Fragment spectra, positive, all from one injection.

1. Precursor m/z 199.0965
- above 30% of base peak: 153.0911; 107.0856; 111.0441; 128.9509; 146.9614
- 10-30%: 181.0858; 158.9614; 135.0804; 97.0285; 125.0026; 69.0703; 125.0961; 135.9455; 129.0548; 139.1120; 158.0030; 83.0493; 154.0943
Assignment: Composition C10H15O4+; not identified further. It comes off at 143 s.
Assigned peaks: 181.0858 C10H13O3+ | 153.0911 C9H13O2+ | 135.0804 C9H11O+ | 129.0548 C6H9O3+ | 125.0961 C8H13O+ | 111.0441 C6H7O2+ | 107.0856 C8H11+ | 97.0285 C5H5O2+ | 83.0493 C5H7O+ | 69.0703 C5H9+

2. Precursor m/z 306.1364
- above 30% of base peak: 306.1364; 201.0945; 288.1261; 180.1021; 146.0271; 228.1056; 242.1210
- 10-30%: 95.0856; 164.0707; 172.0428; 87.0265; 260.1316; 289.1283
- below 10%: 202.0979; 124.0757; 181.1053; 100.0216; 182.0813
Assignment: Ion C13H24NO5S+, likely [M+H]+ of C13H23NO5S; structure open. It comes off at 159 s.
Assigned peaks: 306.1364 C13H24NO5S+ precursor | 288.1261 C13H22NO4S+ | 260.1316 C12H22NO3S+ | 242.1210 C12H20NO2S+ | 228.1056 C11H18NO2S+ | 201.0945 C10H17O2S+ | 182.0813 C9H12NO3+ | 180.1021 C10H14NO2+ | 172.0428 C7H10NO2S+ | 164.0707 C9H10NO2+ | 146.0271 C5H8NO2S+ | 124.0757 C7H10NO+ | 100.0216 C4H6NS+ | 95.0856 C7H11+ | 87.0265 C4H7S+

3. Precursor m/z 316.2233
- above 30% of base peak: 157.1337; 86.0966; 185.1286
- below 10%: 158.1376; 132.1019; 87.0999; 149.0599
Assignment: Ion C15H30N3O4+, likely [M+H]+ of C15H29N3O4; structure open. It comes off at 132 s.
Assigned peaks: 185.1286 C9H17N2O2+ | 157.1337 C8H17N2O+ | 132.1019 C6H14NO2+ | 86.0966 C5H12N+
Ranked candidates for C15H29N3O4 [M+H]+: Ala-Ile-Ile, CCC(C)C(NC(=O)C(NC(=O)C(C)N)C(C)CC)C(=O)O 8% | Ala-Ile-Leu, CCC(C)C(NC(=O)C(C)N)C(=O)NC(CC(C)C)C(=O)O 6% | Ala-Leu-Ile, CCC(C)C(NC(=O)C(CC(C)C)NC(=O)C(C)N)C(=O)O 5% | Ala-Leu-Leu, CC(C)CC(NC(=O)C(CC(C)C)NC(=O)C(C)N)C(=O)O 3% | something else 78%

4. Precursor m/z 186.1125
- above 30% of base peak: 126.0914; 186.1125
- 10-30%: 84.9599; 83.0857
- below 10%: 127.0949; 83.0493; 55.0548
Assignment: Ion C9H16NO3+, likely [M+H]+ of C9H15NO3; structure open. It comes off at 136 s.
Assigned peaks: 186.1125 C9H16NO3+ precursor | 126.0914 C7H12NO+ | 83.0857 C6H11+ | 83.0493 C5H7O+ | 55.0548 C4H7+

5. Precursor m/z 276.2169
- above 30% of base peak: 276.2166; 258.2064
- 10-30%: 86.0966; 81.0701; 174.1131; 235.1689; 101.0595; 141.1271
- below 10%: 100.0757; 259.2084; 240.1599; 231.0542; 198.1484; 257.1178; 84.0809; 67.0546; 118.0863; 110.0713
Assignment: Tentative composition C14H30NO4+. It comes off at 136 s.
Assigned peaks: 276.2166 C14H30NO4+ precursor | 258.2064 C14H28NO3+ | 198.1484 C11H20NO2+ | 174.1131 C8H16NO3+ | 141.1271 C9H17O+ | 118.0863 C5H12NO2+ | 101.0595 C5H9O2+ | 100.0757 C5H10NO+ | 86.0966 C5H12N+ | 84.0809 C5H10N+ | 81.0701 C6H9+ | 67.0546 C5H7+

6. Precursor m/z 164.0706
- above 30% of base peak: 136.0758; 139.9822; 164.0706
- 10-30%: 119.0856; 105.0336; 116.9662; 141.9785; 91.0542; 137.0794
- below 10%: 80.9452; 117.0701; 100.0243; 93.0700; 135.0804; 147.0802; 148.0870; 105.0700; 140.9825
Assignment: Composition C9H10NO2+; not identified further. It comes off at 159 s.
Assigned peaks: 164.0706 C9H10NO2+ precursor | 136.0758 C8H10NO+ | 105.0700 C8H9+ | 105.0336 C7H5O+ | 93.0700 C7H9+ | 91.0542 C7H7+
Ranked candidates for C9H11NO3 [M+H-H2O]+: Tyrosine, NC(Cc1ccc(O)cc1)C(=O)O 15% | something else 85%

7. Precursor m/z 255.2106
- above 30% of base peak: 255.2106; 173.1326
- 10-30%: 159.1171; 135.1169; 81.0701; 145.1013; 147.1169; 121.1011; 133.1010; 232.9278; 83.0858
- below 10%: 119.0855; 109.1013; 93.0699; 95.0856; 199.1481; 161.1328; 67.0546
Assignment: Composition C19H27+; not identified further. Likely class: Steroids and steroid derivatives. It comes off at 144 s.
Assigned peaks: 255.2106 C19H27+ precursor | 199.1481 C15H19+ | 173.1326 C13H17+ | 161.1328 C12H17+ | 159.1171 C12H15+ | 147.1169 C11H15+ | 145.1013 C11H13+ | 135.1169 C10H15+ | 133.1010 C10H13+ | 121.1011 C9H13+ | 119.0855 C9H11+ | 109.1013 C8H13+ | 95.0856 C7H11+ | 93.0699 C7H9+ | 83.0858 C6H11+ | 81.0701 C6H9+ | 67.0546 C5H7+

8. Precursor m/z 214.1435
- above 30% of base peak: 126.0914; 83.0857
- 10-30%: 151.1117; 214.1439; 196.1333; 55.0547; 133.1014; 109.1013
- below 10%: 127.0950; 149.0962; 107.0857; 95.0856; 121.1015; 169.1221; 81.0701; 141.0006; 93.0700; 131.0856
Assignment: Composition C11H20NO3+; not identified further. It comes off at 141 s.
Assigned peaks: 214.1439 C11H20NO3+ precursor | 196.1333 C11H18NO2+ | 169.1221 C10H17O2+ | 151.1117 C10H15O+ | 149.0962 C10H13O+ | 133.1014 C10H13+ | 126.0914 C7H12NO+ | 121.1015 C9H13+ | 109.1013 C8H13+ | 107.0857 C8H11+ | 95.0856 C7H11+ | 83.0857 C6H11+ | 81.0701 C6H9+ | 55.0547 C4H7+

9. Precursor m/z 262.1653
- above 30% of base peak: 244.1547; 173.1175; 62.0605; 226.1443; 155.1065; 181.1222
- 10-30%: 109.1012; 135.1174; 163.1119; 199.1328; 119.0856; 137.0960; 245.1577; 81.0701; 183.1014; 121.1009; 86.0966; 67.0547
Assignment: Ion C12H24NO5+, likely [M+H]+ of C12H23NO5; structure open. It comes off at 134 s.
Assigned peaks: 244.1547 C12H22NO4+ | 226.1443 C12H20NO3+ | 199.1328 C11H19O3+ | 183.1014 C10H15O3+ | 181.1222 C11H17O2+ | 173.1175 C9H17O3+ | 163.1119 C11H15O+ | 155.1065 C9H15O2+ | 137.0960 C9H13O+ | 135.1174 C10H15+ | 121.1009 C9H13+ | 119.0856 C9H11+ | 109.1012 C8H13+ | 86.0966 C5H12N+ | 81.0701 C6H9+ | 67.0547 C5H7+ | 62.0605 C2H8NO+

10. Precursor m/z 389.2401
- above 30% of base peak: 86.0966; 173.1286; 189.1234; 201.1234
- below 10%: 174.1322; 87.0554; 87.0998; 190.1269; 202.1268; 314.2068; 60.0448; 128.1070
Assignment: Ion C17H33N4O6+, likely [M+H]+ of C17H32N4O6; structure open. Likely class: Polypeptides. It comes off at 127 s.
Assigned peaks: 314.2068 C15H28N3O4+ | 201.1234 C9H17N2O3+ | 189.1234 C8H17N2O3+ | 173.1286 C8H17N2O2+ | 87.0554 C3H7N2O+ | 86.0966 C5H12N+
Ranked candidates for C17H32N4O6 [M+H]+: CC(C)CC(NC(=O)C(N)CO)C(=O)NC(CC(C)C)C(=O)NCC(=O)O (in silico) 12% | CCC(C)C(NC(=O)C(N)CO)C(=O)NC(CC(C)C)C(=O)NCC(=O)O (in silico) 3% | something else 85%

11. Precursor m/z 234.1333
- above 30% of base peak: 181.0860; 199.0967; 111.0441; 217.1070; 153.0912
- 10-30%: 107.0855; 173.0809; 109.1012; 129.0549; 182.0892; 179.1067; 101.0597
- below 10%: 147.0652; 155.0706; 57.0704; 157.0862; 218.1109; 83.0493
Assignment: Composition C10H20NO5+; not identified further. It comes off at 143 s.
Assigned peaks: 217.1070 C10H17O5+ | 199.0967 C10H15O4+ | 181.0860 C10H13O3+ | 173.0809 C8H13O4+ | 157.0862 C8H13O3+ | 155.0706 C8H11O3+ | 153.0912 C9H13O2+ | 147.0652 C6H11O4+ | 129.0549 C6H9O3+ | 111.0441 C6H7O2+ | 109.1012 C8H13+ | 107.0855 C8H11+ | 101.0597 C5H9O2+ | 83.0493 C5H7O+ | 57.0704 C4H9+

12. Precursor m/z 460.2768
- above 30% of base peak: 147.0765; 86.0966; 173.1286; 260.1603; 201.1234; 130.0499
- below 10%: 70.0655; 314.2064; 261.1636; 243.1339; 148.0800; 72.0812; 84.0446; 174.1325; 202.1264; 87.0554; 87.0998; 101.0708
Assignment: Ion C20H38N5O7+, likely [M+H]+ of C20H37N5O7; structure open. It comes off at 120 s.
Assigned peaks: 314.2064 C15H28N3O4+ | 260.1603 C11H22N3O4+ | 243.1339 C11H19N2O4+ | 201.1234 C9H17N2O3+ | 173.1286 C8H17N2O2+ | 147.0765 C5H11N2O3+ | 130.0499 C5H8NO3+ | 101.0708 C4H9N2O+ | 87.0554 C3H7N2O+ | 86.0966 C5H12N+ | 84.0446 C4H6NO+ | 72.0812 C4H10N+ | 70.0655 C4H8N+

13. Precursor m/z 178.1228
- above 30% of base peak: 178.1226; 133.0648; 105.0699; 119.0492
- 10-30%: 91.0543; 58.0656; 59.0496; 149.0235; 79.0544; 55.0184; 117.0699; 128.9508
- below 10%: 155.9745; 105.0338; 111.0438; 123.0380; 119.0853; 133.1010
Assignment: Ion C11H16NO+, likely [M+H]+ of C11H15NO; structure open. It comes off at 156 s.
Assigned peaks: 178.1226 C11H16NO+ precursor | 133.1010 C10H13+ | 133.0648 C9H9O+ | 119.0853 C9H11+ | 119.0492 C8H7O+ | 117.0699 C9H9+ | 105.0699 C8H9+ | 105.0338 C7H5O+ | 91.0543 C7H7+ | 79.0544 C6H7+ | 59.0496 C3H7O+ | 58.0656 C3H8N+ | 55.0184 C3H3O+
Ranked candidates for C11H15NO [M+H]+: Metamfepramone, CC(C(=O)c1ccccc1)N(C)C 25% | (2,6-dimethyl-2,3-dihydro-1-benzofuran-3-yl)methanamine, Cc1ccc2c(c1)OC(C)C2CN 5% | 6-APDB, CC(N)Cc1ccc2c(c1)OCC2 3% | 1-(1,3-dihydro-2-benzofuran-5-yl)propan-2-amine, CC(N)Cc1ccc2c(c1)COC2 (in silico) 3% | something else 64%

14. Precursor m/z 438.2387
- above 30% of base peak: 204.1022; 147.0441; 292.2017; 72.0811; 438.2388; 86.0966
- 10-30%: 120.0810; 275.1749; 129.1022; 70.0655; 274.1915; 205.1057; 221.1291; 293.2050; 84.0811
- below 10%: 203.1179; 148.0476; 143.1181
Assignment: Tentative: Dicoumaroyl Spermidine (C25H31N3O4, [M+H]+), c1(O)ccc(C=CC(=O)NCCCNCCCCNC(=O)C=Cc2ccc(O)cc2)cc1, or a close isomer. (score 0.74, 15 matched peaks). It comes off at 150 s.
Assigned peaks: 438.2388 C25H32N3O4+ precursor | 292.2017 C16H26N3O2+ | 275.1749 C16H23N2O2+ | 274.1915 C16H24N3O+ | 221.1291 C12H17N2O2+ | 204.1022 C12H14NO2+ | 203.1179 C12H15N2O+ | 147.0441 C9H7O2+ | 72.0811 C4H10N+

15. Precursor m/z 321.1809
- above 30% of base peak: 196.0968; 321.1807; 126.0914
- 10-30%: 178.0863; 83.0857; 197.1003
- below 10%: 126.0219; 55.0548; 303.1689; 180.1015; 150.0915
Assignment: Tentative composition C17H25N2O4+. It comes off at 158 s.
Assigned peaks: 321.1807 C17H25N2O4+ precursor | 303.1689 C17H23N2O3+ | 196.0968 C10H14NO3+ | 178.0863 C10H12NO2+ | 126.0914 C7H12NO+ | 83.0857 C6H11+ | 55.0548 C4H7+

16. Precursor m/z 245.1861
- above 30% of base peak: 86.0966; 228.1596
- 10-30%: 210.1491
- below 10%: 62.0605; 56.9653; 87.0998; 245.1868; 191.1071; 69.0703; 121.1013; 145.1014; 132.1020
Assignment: Ion C12H25N2O3+, likely [M+H]+ of C12H24N2O3; structure open. It comes off at 154 s.
Assigned peaks: 245.1868 C12H25N2O3+ precursor | 228.1596 C12H22NO3+ | 210.1491 C12H20NO2+ | 121.1013 C9H13+ | 86.0966 C5H12N+ | 69.0703 C5H9+ | 62.0605 C2H8NO+

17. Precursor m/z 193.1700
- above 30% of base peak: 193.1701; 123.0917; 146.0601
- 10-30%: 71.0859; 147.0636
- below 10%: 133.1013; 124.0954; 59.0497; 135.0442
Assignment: Composition C12H21N2+; not identified further. It comes off at 118 s.
Assigned peaks: 193.1701 C12H21N2+ precursor | 133.1013 C10H13+ | 123.0917 C7H11N2+ | 71.0859 C5H11+

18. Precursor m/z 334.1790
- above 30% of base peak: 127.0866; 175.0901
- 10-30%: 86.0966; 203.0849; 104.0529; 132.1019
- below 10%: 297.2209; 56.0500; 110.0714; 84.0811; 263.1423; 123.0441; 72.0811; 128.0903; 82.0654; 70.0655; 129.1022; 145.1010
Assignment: Ion C14H28N3O4S+, likely [M+H]+ of C14H27N3O4S; structure open. Likely class: Carboxylic acids and derivatives. It comes off at 121 s.
Assigned peaks: 263.1423 C11H23N2O3S+ | 203.0849 C8H15N2O2S+ | 175.0901 C7H15N2OS+ | 145.1010 C11H13+ | 132.1019 C6H14NO2+ | 129.1022 C6H13N2O+ | 127.0866 C6H11N2O+ | 123.0441 C7H7O2+ | 110.0714 C5H8N3+ | 104.0529 C4H10NS+ | 86.0966 C5H12N+ | 84.0811 C5H10N+ | 82.0654 C5H8N+ | 72.0811 C4H10N+ | 70.0655 C4H8N+ | 56.0500 C3H6N+
Ranked candidates for C14H27N3O4S [M+H]+: Ala-Met-Ile, CCC(C)C(NC(=O)C(CCSC)NC(=O)C(C)N)C(=O)O 25% | something else 75%

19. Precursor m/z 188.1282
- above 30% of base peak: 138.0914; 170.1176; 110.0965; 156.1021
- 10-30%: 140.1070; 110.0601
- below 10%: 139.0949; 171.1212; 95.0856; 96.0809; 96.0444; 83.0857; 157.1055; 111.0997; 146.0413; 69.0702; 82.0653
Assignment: Ion C9H18NO3+, likely [M+H]+ of C9H17NO3; structure open. It comes off at 131 s.
Assigned peaks: 170.1176 C9H16NO2+ | 156.1021 C8H14NO2+ | 140.1070 C8H14NO+ | 138.0914 C8H12NO+ | 110.0965 C7H12N+ | 110.0601 C6H8NO+ | 96.0809 C6H10N+ | 96.0444 C5H6NO+ | 95.0856 C7H11+ | 83.0857 C6H11+

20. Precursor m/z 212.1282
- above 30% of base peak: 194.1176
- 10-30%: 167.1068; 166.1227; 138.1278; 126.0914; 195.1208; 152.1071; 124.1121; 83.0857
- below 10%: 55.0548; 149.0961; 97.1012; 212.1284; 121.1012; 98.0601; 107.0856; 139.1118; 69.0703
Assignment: Ion C11H18NO3+, likely [M+H]+ of C11H17NO3; structure open. It comes off at 155 s.
Assigned peaks: 212.1284 C11H18NO3+ precursor | 194.1176 C11H16NO2+ | 167.1068 C10H15O2+ | 166.1227 C10H16NO+ | 152.1071 C9H14NO+ | 149.0961 C10H13O+ | 139.1118 C9H15O+ | 138.1278 C9H16N+ | 126.0914 C7H12NO+ | 124.1121 C8H14N+ | 121.1012 C9H13+ | 107.0856 C8H11+ | 98.0601 C5H8NO+ | 97.1012 C7H13+ | 83.0857 C6H11+ | 55.0548 C4H7+

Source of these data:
Source: Rattus norvegicus
Mass spectrometer: Q Exactive
Study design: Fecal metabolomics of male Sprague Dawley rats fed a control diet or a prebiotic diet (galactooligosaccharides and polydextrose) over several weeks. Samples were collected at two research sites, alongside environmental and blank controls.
Material: feces
Data set: ONR RatStudy
